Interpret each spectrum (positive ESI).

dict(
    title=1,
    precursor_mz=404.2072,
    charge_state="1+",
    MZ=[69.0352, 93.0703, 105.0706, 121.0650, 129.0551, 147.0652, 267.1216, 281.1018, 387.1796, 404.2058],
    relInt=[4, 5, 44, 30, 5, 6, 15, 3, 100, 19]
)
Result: C22H30NO6+; most likely C22H26O6 as [M+NH4]+. No structure assigned. Estimated probability 0.99. Observed at 0.5 min.
Structure candidates for C22H26O6 [M+NH4]+, most likely first: Cc1ccc(C2OC3COC(c4ccc(C)cc4)OC3C(C(O)CO)O2)cc1 0.47; Cc1cccc(C2OC3COC(c4cccc(C)c4)OC3C(C(O)CO)O2)c1 0.06; Cc1ccccc1C1OC2COC(c3ccccc3C)OC2C(C(O)CO)O1 0.05; Cc1ccc(C2OCC(C3OC(c4ccc(C)cc4)OC3C(O)CO)O2)cc1 0.04; other 0.38
Peaks: 404.2058 C22H30NO6+ (precursor); 387.1796 C22H27O6+ (loss of NH3); 267.1216 C14H19O5+; 147.0652 C6H11O4+; 129.0551 C6H9O3+; 121.0650 C8H9O+; 105.0706 C8H9+; 93.0703 C7H9+

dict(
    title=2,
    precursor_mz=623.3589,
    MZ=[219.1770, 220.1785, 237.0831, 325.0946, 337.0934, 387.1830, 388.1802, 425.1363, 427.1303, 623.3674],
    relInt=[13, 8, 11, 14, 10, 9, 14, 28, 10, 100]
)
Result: Unassigned. Observed at 0.5 min.

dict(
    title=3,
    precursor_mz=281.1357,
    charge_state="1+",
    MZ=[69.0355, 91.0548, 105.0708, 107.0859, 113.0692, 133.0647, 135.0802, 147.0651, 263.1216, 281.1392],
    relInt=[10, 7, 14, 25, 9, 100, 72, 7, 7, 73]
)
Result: Ion formula C15H21O5+; adduct and structure open. Estimated probability 0.99. Observed at 0.8 min.
Peaks: 281.1392 C15H21O5+ (precursor); 147.0651 C6H11O4+; 135.0802 C9H11O+; 133.0647 C9H9O+; 107.0859 C8H11+; 105.0708 C8H9+; 91.0548 C7H7+

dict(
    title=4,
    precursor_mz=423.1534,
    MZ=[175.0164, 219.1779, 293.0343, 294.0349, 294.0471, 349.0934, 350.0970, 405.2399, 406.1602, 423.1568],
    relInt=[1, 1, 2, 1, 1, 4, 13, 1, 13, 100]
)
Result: No annotation. Observed at 1.0 min.

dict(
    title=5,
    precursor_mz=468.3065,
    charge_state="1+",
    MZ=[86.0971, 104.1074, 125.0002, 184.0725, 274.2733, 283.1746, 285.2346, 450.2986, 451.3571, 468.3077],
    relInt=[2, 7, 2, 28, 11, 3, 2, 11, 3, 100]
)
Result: [M+H]+ of LPC 14:0, C22H46NO7P (rule-based lipid annotation). Observed at 1.1 min.
Peaks: 468.3077 C22H47NO7P+ (precursor); 450.2986 C22H45NO6P+ (loss of H2O); 274.2733 C16H36NO2+; 184.0725 C5H15NO4P+; 125.0002 C2H6O4P+; 104.1074 C5H14NO+; 86.0971 C5H12N+

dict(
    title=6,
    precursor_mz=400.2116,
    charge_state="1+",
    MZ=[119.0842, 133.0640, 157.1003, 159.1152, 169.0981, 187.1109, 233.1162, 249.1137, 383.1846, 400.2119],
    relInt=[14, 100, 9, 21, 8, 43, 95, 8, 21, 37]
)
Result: C23H30NO5+; most likely C23H26O5 as [M+NH4]+. No structure assigned. Estimated probability 0.92. Observed at 1.1 min.
Peaks: 400.2119 C23H30NO5+ (precursor); 383.1846 C23H27O5+ (loss of NH3); 249.1137 C14H17O4+; 233.1162 C14H17O3+; 187.1109 C13H15O+; 157.1003 C12H13+; 133.0640 C9H9O+; 119.0842 C9H11+

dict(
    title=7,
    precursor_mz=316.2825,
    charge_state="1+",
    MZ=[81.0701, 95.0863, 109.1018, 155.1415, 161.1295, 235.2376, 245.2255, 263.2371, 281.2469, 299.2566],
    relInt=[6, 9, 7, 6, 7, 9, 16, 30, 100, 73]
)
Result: Ion formula C18H38NO3+; adduct and structure open. Estimated probability 1.00. Observed at 1.2 min.
Peaks: 299.2566 C18H35O3+ (loss of NH3); 281.2469 C18H33O2+ (loss of H2O + NH3); 263.2371 C18H31O+ (loss of 2 H2O + NH3); 245.2255 C18H29+ (loss of H9NO3); 109.1018 C8H13+; 95.0863 C7H11+; 81.0701 C6H9+

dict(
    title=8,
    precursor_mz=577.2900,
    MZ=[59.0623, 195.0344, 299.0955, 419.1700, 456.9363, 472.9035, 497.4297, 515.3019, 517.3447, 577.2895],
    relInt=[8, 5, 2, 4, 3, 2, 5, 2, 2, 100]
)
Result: Unassigned. Observed at 1.3 min.

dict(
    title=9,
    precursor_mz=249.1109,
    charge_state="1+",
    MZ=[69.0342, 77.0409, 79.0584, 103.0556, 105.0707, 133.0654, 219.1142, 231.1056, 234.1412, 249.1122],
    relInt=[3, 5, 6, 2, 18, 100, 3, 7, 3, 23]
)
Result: Ion formula C14H17O4+; adduct and structure open. Estimated probability 1.00. Observed at 1.3 min.
Peaks: 249.1122 C14H17O4+ (precursor); 133.0654 C9H9O+; 105.0707 C8H9+

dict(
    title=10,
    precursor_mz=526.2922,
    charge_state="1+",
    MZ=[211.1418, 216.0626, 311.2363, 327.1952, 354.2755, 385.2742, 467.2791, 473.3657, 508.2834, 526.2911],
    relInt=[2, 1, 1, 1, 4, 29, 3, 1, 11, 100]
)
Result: Lipid: LPE 22:6 (C27H44NO7P, [M+H]+). Observed at 1.4 min.
Peaks: 526.2911 C27H45NO7P+ (precursor); 508.2834 C27H43NO6P+ (loss of H2O); 385.2742 C25H37O3+; 216.0626 C5H15NO6P+

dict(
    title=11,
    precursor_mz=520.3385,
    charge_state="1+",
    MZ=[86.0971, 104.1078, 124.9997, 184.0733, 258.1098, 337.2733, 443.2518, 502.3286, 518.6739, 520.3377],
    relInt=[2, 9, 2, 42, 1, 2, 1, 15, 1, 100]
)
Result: Fragments are those of a lysophosphatidylcholine. Mass fits LPC 18:2, C26H50NO7P, as [M+H]+. Observed at 1.4 min.
Peaks: 520.3377 C26H51NO7P+ (precursor); 502.3286 C26H49NO6P+ (loss of H2O); 184.0733 C5H15NO4P+; 124.9997 C2H6O4P+; 104.1078 C5H14NO+; 86.0971 C5H12N+

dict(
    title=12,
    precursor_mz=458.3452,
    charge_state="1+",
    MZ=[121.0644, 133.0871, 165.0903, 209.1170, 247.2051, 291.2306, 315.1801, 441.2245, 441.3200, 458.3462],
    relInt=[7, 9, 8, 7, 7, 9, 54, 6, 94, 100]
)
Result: C25H48NO6+; most likely C25H44O6 as [M+NH4]+. No structure assigned. Estimated probability 0.98. Observed at 1.6 min.
Structure candidates for C25H44O6 [M+NH4]+, most likely first: CCCCCCC(C)(C)c1ccc(OCCOCCOCCOCCOCCO)cc1 0.50; CCCCCCCCCc1ccc(OCCOCCOCCOCCOCCO)cc1 0.06; CCC(C)CCC(CC)c1ccc(OCCOCCOCCOCCOCCO)cc1 0.04; CCCCCC(C)(CC)c1ccc(OCCOCCOCCOCCOCCO)cc1 0.04; other 0.36
Peaks: 458.3462 C25H48NO6+ (precursor); 441.3200 C25H45O6+ (loss of NH3); 315.1801 C16H27O6+; 247.2051 C17H27O+; 209.1170 C12H17O3+; 165.0903 C10H13O2+; 121.0644 C8H9O+

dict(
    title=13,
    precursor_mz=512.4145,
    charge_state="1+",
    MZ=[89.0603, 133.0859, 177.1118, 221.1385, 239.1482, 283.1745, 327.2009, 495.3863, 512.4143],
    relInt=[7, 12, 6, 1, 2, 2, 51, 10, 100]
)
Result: C26H58NO8+; most likely C26H54O8 as [M+NH4]+. No structure assigned. Estimated probability 0.97. Observed at 1.7 min.
Structure candidates for C26H54O8 [M+NH4]+, most likely first: Dodecylheptaglycol, CCCCCCCCCCCCOCCOCCOCCOCCOCCOCCOCCO 0.18; CCCCCCCCCCC(C)OCCOCCOCCOCCOCCOCCOCCO (in silico) 0.07; CCCCCCCC(CCCC)OCCOCCOCCOCCOCCOCCOCCO 0.06; other 0.69
Peaks: 512.4143 C26H58NO8+ (precursor); 495.3863 C26H55O8+ (loss of NH3); 327.2009 C14H31O8+; 283.1745 C12H27O7+; 177.1118 C8H17O4+; 133.0859 C6H13O3+; 89.0603 C4H9O2+

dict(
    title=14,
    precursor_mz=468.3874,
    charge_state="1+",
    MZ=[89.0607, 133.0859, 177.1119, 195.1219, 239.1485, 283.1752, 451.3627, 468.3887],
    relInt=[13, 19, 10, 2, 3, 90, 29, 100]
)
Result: C24H54NO7+; most likely C24H50O7 as [M+NH4]+. No structure assigned. Estimated probability 0.98. Observed at 1.8 min.
Structure candidates for C24H50O7 [M+NH4]+, most likely first: Hexaethylene glycol monododecyl ether, CCCCCCCCCCCCOCCOCCOCCOCCOCCOCCO 0.45; CCCCCCCCCCC(C)OCCOCCOCCOCCOCCOCCO (in silico) 0.04; CCCCCCCC(CCCC)OCCOCCOCCOCCOCCOCCO 0.03; other 0.48
Peaks: 468.3887 C24H54NO7+ (precursor); 451.3627 C24H51O7+ (loss of NH3); 283.1752 C12H27O7+

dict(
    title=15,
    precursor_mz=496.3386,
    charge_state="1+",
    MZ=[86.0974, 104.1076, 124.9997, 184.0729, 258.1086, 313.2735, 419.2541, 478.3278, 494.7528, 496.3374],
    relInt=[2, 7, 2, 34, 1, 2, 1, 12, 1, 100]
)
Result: LPC 16:0, C24H50NO7P, [M+H]+; lysophosphatidylcholine by its class-specific fragments. Observed at 1.8 min.
Peaks: 496.3374 C24H51NO7P+ (precursor); 478.3278 C24H49NO6P+ (loss of H2O); 313.2735 C19H37O3+; 184.0729 C5H15NO4P+; 124.9997 C2H6O4P+; 104.1076 C5H14NO+; 86.0974 C5H12N+

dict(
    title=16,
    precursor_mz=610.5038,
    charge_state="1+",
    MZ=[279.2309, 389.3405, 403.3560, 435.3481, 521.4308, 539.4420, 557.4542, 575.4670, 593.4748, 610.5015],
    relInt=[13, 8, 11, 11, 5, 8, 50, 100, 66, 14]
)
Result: C36H68NO6+; most likely C36H64O6 as [M+NH4]+. No structure assigned. Estimated probability 0.97. Observed at 1.9 min.
Peaks: 610.5015 C36H68NO6+ (precursor); 593.4748 C36H65O6+ (loss of NH3); 575.4670 C36H63O5+ (loss of H2O + NH3); 557.4542 C36H61O4+ (loss of 2 H2O + NH3); 539.4420 C36H59O3+ (loss of H9NO3); 521.4308 C36H57O2+ (loss of H11NO4); 435.3481 C27H47O4+; 403.3560 C27H47O2+; 389.3405 C26H45O2+; 279.2309 C18H31O2+

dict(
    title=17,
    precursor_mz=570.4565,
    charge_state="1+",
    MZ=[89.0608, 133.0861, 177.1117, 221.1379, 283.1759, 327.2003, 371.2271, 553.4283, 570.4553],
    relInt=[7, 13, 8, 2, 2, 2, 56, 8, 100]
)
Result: C29H64NO9+; most likely C29H60O9 as [M+NH4]+. No structure assigned. Estimated probability 0.96. Observed at 2.0 min.
Structure candidates for C29H60O9 [M+NH4]+, most likely first: CCCCCCCCCCCC(C)OCCOCCOCCOCCOCCOCCOCCOCCO 0.23; CCCCCCCCCCCCCOCCOCCOCCOCCOCCOCCOCCOCCO 0.06; CCCCCCC(CCCCCC)OCCOCCOCCOCCOCCOCCOCCOCCO (in silico) 0.03; other 0.68
Peaks: 570.4553 C29H64NO9+ (precursor); 553.4283 C29H61O9+ (loss of NH3); 371.2271 C16H35O9+; 327.2003 C14H31O8+; 177.1117 C8H17O4+; 133.0861 C6H13O3+; 89.0608 C4H9O2+

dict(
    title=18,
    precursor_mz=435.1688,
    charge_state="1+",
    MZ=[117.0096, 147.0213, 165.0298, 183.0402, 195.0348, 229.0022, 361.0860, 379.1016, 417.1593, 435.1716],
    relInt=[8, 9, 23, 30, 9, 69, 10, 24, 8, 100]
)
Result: C19H33O7P2+; most likely C19H32O7P2 as [M+H]+. No structure assigned. Estimated probability 0.93. Observed at 2.0 min.
Structure candidates for C19H32O7P2 [M+H]+, most likely first: CC(C)(C)c1ccc(OP2OCC(CO)(COP(O)O)CO2)c(C(C)(C)C)c1 (in silico) 0.20; other 0.80
Peaks: 435.1716 C19H33O7P2+ (precursor); 417.1593 C19H31O6P2+ (loss of H2O); 229.0022 C5H11O6P2+; 165.0298 C5H10O4P+; 147.0213 C5H8O3P+

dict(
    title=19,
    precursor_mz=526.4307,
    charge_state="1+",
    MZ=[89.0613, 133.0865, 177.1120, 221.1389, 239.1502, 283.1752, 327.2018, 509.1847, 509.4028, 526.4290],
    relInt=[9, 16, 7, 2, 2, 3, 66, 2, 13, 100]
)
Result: C27H60NO8+; most likely C27H56O8 as [M+NH4]+. No structure assigned. Estimated probability 0.92. Observed at 2.1 min.
Peaks: 526.4290 C27H60NO8+ (precursor); 509.4028 C27H57O8+ (loss of NH3); 327.2018 C14H31O8+; 283.1752 C12H27O7+

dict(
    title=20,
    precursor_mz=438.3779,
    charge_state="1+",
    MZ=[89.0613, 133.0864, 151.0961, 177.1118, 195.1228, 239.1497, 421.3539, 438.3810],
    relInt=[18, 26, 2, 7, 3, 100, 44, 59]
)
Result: C23H52NO6+; most likely C23H48O6 as [M+NH4]+. No structure assigned. Estimated probability 0.98. Observed at 2.2 min.
Structure candidates for C23H48O6 [M+NH4]+, most likely first: 2-[2-[2-[2-(2-tridecoxyethoxy)ethoxy]ethoxy]ethoxy]ethanol, CCCCCCCCCCCCCOCCOCCOCCOCCOCCO 0.20; CCCCCCCCCCCC(C)OCCOCCOCCOCCOCCO (in silico) 0.08; CC(C)CC(C)CCCC(C)CCOCCOCCOCCOCCOCCO 0.03; other 0.69
Peaks: 438.3810 C23H52NO6+ (precursor); 421.3539 C23H49O6+ (loss of NH3); 239.1497 C10H23O6+

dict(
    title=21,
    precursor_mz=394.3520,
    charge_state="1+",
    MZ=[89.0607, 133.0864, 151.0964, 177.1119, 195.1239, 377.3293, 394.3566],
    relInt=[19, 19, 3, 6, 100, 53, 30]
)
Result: C21H48NO5+; most likely C21H44O5 as [M+NH4]+. No structure assigned. Class: Organooxygen compounds. Estimated probability 0.95. Observed at 2.3 min.
Structure candidates for C21H44O5 [M+NH4]+, most likely first: 2-[2-[2-(2-tridecoxyethoxy)ethoxy]ethoxy]ethanol, CCCCCCCCCCCCCOCCOCCOCCOCCO 0.26; 2-[2-[2-[2-(11-methyldodecoxy)ethoxy]ethoxy]ethoxy]ethanol, CC(C)CCCCCCCCCCOCCOCCOCCOCCO 0.03; other 0.71
Peaks: 394.3566 C21H48NO5+ (precursor); 195.1239 C8H19O5+

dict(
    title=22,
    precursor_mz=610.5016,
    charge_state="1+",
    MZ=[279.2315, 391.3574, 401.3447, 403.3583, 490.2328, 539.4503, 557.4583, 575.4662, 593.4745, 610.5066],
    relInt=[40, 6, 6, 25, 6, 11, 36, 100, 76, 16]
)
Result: C36H68NO6+; most likely C36H64O6 as [M+NH4]+. No structure assigned. Estimated probability 0.97. Observed at 2.4 min.
Peaks: 610.5066 C36H68NO6+ (precursor); 593.4745 C36H65O6+ (loss of NH3); 575.4662 C36H63O5+ (loss of H2O + NH3); 557.4583 C36H61O4+ (loss of 2 H2O + NH3); 403.3583 C27H47O2+; 391.3574 C26H47O2+; 279.2315 C18H31O2+

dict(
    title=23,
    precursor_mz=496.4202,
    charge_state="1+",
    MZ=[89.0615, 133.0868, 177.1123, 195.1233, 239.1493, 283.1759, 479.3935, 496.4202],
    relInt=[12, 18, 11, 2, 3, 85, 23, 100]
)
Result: C26H58NO7+; most likely C26H54O7 as [M+NH4]+. No structure assigned. Estimated probability 0.99. Observed at 2.5 min.
Structure candidates for C26H54O7 [M+NH4]+, most likely first: 3,6,9,12,15,18-Hexaoxadotriacontan-1-ol, CCCCCCCCCCCCCCOCCOCCOCCOCCOCCOCCO 0.30; CCCCCCCCCCCCC(C)OCCOCCOCCOCCOCCOCCO (in silico) 0.07; other 0.63
Peaks: 496.4202 C26H58NO7+ (precursor); 479.3935 C26H55O7+ (loss of NH3); 283.1759 C12H27O7+

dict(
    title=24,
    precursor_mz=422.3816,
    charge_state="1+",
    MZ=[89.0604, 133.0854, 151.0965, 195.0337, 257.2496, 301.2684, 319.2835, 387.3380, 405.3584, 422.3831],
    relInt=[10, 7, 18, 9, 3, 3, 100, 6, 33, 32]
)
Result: C23H52NO5+; most likely C23H48O5 as [M+NH4]+. No structure assigned. Estimated probability 0.97. Observed at 2.9 min.
Peaks: 422.3831 C23H52NO5+ (precursor); 405.3584 C23H49O5+ (loss of NH3); 319.2835 C18H39O4+; 151.0965 C6H15O4+

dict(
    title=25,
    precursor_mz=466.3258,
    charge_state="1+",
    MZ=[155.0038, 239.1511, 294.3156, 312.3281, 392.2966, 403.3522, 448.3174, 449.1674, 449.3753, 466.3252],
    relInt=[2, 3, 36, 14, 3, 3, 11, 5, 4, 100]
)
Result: C23H49NO6P+; most likely C23H48NO6P as [M+H]+. No structure assigned. Estimated probability 0.94. Observed at 3.0 min.
Peaks: 466.3252 C23H49NO6P+ (precursor); 448.3174 C23H47NO5P+ (loss of H2O); 312.3281 C20H42NO+; 294.3156 C20H40N+

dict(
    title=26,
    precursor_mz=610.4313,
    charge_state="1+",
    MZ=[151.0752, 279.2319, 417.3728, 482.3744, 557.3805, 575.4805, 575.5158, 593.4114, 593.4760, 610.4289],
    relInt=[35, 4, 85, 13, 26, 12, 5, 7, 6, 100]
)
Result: C34H60NO8+; most likely C34H56O8 as [M+NH4]+. No structure assigned. Estimated probability 0.98. Observed at 3.1 min.
Structure candidates for C34H56O8 [M+NH4]+, most likely first: Cc1c(OC2OC(C(=O)O)C(O)C(O)C2O)cc2c(c1C)OC(C)(CCCC(C)CCCC(C)CCCC(C)C)CC2 (in silico) 0.19; other 0.81
Peaks: 610.4289 C34H60NO8+ (precursor); 557.3805 C34H53O6+ (loss of 2 H2O + NH3); 417.3728 C28H49O2+; 279.2319 C18H31O2+; 151.0752 C9H11O2+

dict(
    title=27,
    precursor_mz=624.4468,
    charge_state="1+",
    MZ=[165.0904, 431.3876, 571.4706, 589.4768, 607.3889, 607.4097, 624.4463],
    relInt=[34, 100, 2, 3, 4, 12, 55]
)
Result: C35H62NO8+; most likely C35H58O8 as [M+NH4]+. No structure assigned. Class: Prenol lipids. Estimated probability 0.99. Observed at 3.2 min.
Structure candidates for C35H58O8 [M+NH4]+, most likely first: Cc1c(C)c2c(c(C)c1OC1OC(C(=O)O)C(O)C(O)C1O)CCC(C)(CCCC(C)CCCC(C)CCCC(C)C)O2 (in silico) 0.23; other 0.77
Peaks: 624.4463 C35H62NO8+ (precursor); 431.3876 C29H51O2+; 165.0904 C10H13O2+

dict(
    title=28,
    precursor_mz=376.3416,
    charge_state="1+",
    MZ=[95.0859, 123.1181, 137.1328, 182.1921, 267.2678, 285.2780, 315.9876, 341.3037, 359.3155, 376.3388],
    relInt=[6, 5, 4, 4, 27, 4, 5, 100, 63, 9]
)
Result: C21H46NO4+; most likely C21H42O4 as [M+NH4]+. No structure assigned. Class: Glycerolipids. Estimated probability 0.99. Observed at 3.8 min.
Peaks: 376.3388 C21H46NO4+ (precursor); 359.3155 C21H43O4+ (loss of NH3); 341.3037 C21H41O3+ (loss of H2O + NH3); 267.2678 C18H35O+; 137.1328 C10H17+; 95.0859 C7H11+

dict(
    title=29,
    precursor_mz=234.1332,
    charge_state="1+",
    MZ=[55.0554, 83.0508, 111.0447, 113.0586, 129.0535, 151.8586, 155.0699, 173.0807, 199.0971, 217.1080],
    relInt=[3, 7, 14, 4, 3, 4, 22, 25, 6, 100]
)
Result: Ion formula C10H20NO5+; adduct and structure open. Estimated probability 1.00. Observed at 3.8 min.
Peaks: 217.1080 C10H17O5+ (loss of NH3); 199.0971 C10H15O4+ (loss of H2O + NH3); 173.0807 C8H13O4+ (loss of C2H7NO); 155.0699 C8H11O3+ (loss of C2H9NO2); 111.0447 C6H7O2+

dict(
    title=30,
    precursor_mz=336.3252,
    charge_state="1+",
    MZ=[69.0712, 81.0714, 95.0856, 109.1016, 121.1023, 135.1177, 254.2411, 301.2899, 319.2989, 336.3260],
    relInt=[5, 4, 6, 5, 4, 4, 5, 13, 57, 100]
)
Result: Ion formula C22H42NO+; adduct and structure open. Estimated probability 0.99. Observed at 4.0 min.
Peaks: 336.3260 C22H42NO+ (precursor); 319.2989 C22H39O+ (loss of NH3); 301.2899 C22H37+ (loss of H2O + NH3); 135.1177 C10H15+; 121.1023 C9H13+; 109.1016 C8H13+; 95.0856 C7H11+

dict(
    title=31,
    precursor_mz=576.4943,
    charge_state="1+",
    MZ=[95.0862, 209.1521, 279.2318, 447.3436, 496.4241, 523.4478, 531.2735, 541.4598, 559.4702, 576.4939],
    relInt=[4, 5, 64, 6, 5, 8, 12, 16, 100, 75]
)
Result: C36H66NO4+; most likely C36H62O4 as [M+NH4]+. No structure assigned. Estimated probability 0.97. Observed at 4.2 min.
Peaks: 576.4939 C36H66NO4+ (precursor); 559.4702 C36H63O4+ (loss of NH3); 541.4598 C36H61O3+ (loss of H2O + NH3); 523.4478 C36H59O2+ (loss of 2 H2O + NH3); 447.3436 C28H47O4+; 279.2318 C18H31O2+; 209.1521 C13H21O2+

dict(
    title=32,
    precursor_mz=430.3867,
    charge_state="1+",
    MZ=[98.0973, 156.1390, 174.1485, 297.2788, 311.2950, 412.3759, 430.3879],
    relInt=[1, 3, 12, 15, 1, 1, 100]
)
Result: C25H52NO4+; most likely C25H51NO4 as [M+H]+. No structure assigned. Estimated probability 0.98. Observed at 4.4 min.
Structure candidates for C25H51NO4 [M+H]+, most likely first: CCCCCCCCCCCCCCCC(=O)OC(C)CN(CC(C)O)CC(C)O (in silico) 0.17; other 0.83
Peaks: 430.3879 C25H52NO4+ (precursor); 412.3759 C25H50NO3+ (loss of H2O); 311.2950 C20H39O2+; 297.2788 C19H37O2+; 174.1485 C9H20NO2+; 156.1390 C9H18NO+; 98.0973 C6H12N+

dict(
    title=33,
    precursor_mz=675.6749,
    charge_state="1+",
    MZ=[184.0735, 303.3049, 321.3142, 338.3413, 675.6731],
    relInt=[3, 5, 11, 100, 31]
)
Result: Ion formula C44H87N2O2+; adduct and structure open. Estimated probability 0.98. Observed at 4.6 min.
Peaks: 675.6731 C44H87N2O2+ (precursor); 338.3413 C22H44NO+; 321.3142 C22H41O+; 303.3049 C22H39+

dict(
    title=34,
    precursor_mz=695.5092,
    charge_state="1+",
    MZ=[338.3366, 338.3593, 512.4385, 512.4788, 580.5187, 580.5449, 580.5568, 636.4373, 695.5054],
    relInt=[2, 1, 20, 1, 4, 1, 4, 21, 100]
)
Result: [M+Na]+ of SM 32:2;O2, C37H73N2O6P. Estimated probability 0.93. Observed at 4.6 min.
Peaks: 695.5054 C37H73N2NaO6P+ (precursor); 636.4373 C34H64NNaO6P+ (loss of C3H9N)

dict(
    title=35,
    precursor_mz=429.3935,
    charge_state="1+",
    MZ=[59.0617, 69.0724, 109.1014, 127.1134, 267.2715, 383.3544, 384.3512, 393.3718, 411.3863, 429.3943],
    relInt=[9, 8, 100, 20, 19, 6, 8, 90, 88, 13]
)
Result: C26H53O4+; most likely C26H52O4 as [M+H]+. No structure assigned. Class: Fatty Acyls. Estimated probability 0.98. Observed at 4.7 min.
Peaks: 429.3943 C26H53O4+ (precursor); 411.3863 C26H51O3+ (loss of H2O); 393.3718 C26H49O2+ (loss of 2 H2O); 383.3544 C24H47O3+ (loss of C2H6O); 109.1014 C8H13+

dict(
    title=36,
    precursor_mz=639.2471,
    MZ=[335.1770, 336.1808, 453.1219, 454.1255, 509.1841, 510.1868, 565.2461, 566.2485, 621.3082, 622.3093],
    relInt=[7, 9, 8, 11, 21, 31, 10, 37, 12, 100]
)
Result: Unknown. Observed at 4.9 min.

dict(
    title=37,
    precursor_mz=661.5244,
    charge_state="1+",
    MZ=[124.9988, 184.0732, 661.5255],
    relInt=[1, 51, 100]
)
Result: [M+H]+ of SM 31:1;O2, C36H73N2O6P (rule-based lipid annotation). Observed at 4.9 min.
Peaks: 661.5255 C36H74N2O6P+ (precursor); 184.0732 C5H15NO4P+

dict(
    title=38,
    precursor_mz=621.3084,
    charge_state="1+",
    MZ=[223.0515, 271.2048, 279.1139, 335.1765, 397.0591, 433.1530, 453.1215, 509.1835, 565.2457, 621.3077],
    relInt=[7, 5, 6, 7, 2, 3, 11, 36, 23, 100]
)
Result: C33H51O7P2+; most likely C33H50O7P2 as [M+H]+. No structure assigned. Estimated probability 0.94. Observed at 4.9 min.
Structure candidates for C33H50O7P2 [M+H]+, most likely first: CC(C)(C)c1ccc(OP2OCC3(CO2)COP(=O)(Oc2ccc(C(C)(C)C)cc2C(C)(C)C)OC3)c(C(C)(C)C)c1 0.30; CC(C)(C)c1ccc(OP2(=O)OCC3(CO2)COP(=O)(c2ccc(C(C)(C)C)cc2C(C)(C)C)OC3)c(C(C)(C)C)c1 (in silico) 0.04; other 0.66
Peaks: 621.3077 C33H51O7P2+ (precursor); 565.2457 C29H43O7P2+ (loss of C4H8); 509.1835 C25H35O7P2+; 453.1215 C21H27O7P2+; 433.1530 C19H31O7P2+; 397.0591 C17H19O7P2+; 271.2048 C19H27O+; 223.0515 C11H12O3P+

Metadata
Organism or sample type: Homo sapiens
Sample metadata: time: baseline; method: positive mode; material: serum; clinical group: stopped therapy within 6 months due to arthralgia; treatment: before aromatase inhibitor therapy
Data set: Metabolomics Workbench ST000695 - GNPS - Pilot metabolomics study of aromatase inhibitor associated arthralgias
